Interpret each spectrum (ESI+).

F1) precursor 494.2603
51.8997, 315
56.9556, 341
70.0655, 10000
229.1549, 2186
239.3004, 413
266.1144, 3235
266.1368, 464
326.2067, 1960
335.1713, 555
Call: C23H36N5O7+; most likely C23H35N5O7 as [M+H]+. No structure assigned. Likely class: Polypeptides. Retention 2.8 min.
Peak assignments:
  335.1713 = C16H23N4O4+
  326.2067 = C16H28N3O4+
  266.1144 = C12H16N3O4+
  229.1549 = C11H21N2O3+
  70.0655 = C4H8N+

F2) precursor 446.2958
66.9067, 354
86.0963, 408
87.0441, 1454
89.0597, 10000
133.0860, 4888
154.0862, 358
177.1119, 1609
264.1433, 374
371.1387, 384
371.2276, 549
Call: C19H44NO10+; most likely C19H40O10 as [M+NH4]+. No structure assigned. Retention 2.8 min.
Peak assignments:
  371.2276 = C16H35O9+
  177.1119 = C8H17O4+
  133.0860 = C6H13O3+
  89.0597 = C4H9O2+
  87.0441 = C4H7O2+
Possible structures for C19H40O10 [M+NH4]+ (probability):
  CC(O)COCCOCCOCCOCCOCCOCCOCCOCCO, p=27%
  CC(CO)OCCOCCOCCOCCOCCOCCOCCOCCO (in silico), p=9%
  nonaethylene glycol monomethyl ether, COCCOCCOCCOCCOCCOCCOCCOCCOCCO, p=7%
  OCCCOCCOCCOCCOCCOCCOCCOCCOCCO (in silico), p=4%
  other, p=53%

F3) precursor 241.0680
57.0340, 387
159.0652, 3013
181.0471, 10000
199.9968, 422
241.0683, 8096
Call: C9H14O6, seen as [M+Na]+; assigned to triacetin, CC(=O)OCC(COC(C)=O)OC(C)=O. Retention 2.9 min.
Peak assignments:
  241.0683 = C9H14NaO6+ precursor
  181.0471 = C7H10NaO4+
  159.0652 = C7H11O4+
Possible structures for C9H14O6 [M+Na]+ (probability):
  triacetin, CC(=O)OCC(COC(C)=O)OC(C)=O, p=93%
  other, p=7%

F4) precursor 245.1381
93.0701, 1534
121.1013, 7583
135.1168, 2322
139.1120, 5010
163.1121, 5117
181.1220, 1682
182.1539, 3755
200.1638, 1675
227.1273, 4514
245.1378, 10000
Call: Ion formula probably C12H21O5+. This ion alone may not settle the call. Retention 2.8 min.
Peak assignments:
  245.1378 = C12H21O5+ precursor
  227.1273 = C12H19O4+
  181.1220 = C11H17O2+
  163.1121 = C11H15O+
  139.1120 = C9H15O+
  135.1168 = C10H15+
  121.1013 = C9H13+
  93.0701 = C7H9+

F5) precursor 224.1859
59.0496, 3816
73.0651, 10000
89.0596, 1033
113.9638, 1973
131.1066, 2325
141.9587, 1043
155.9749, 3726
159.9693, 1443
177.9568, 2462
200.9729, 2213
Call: C10H26NO4+; most likely C10H22O4 as [M+NH4]+. No structure assigned. Retention 2.8 min.
Peak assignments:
  131.1066 = C7H15O2+
  89.0596 = C4H9O2+
  73.0651 = C4H9O+
  59.0496 = C3H7O+
Possible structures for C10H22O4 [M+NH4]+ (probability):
  COCC(C)OCC(C)OCC(C)O, p=10%
  3-[3-(3-methoxypropoxy)propoxy]propan-1-ol, COCCCOCCCOCCCO, p=9%
  other, p=81%

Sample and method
Organism: Homo sapiens
Acquired on: Q Exactive
Sample metadata: time: 19:00 h; extract: 80% methanol; material: saliva
Title: SEED - Saliva Dataset
Keywords: saliva, human, SEED
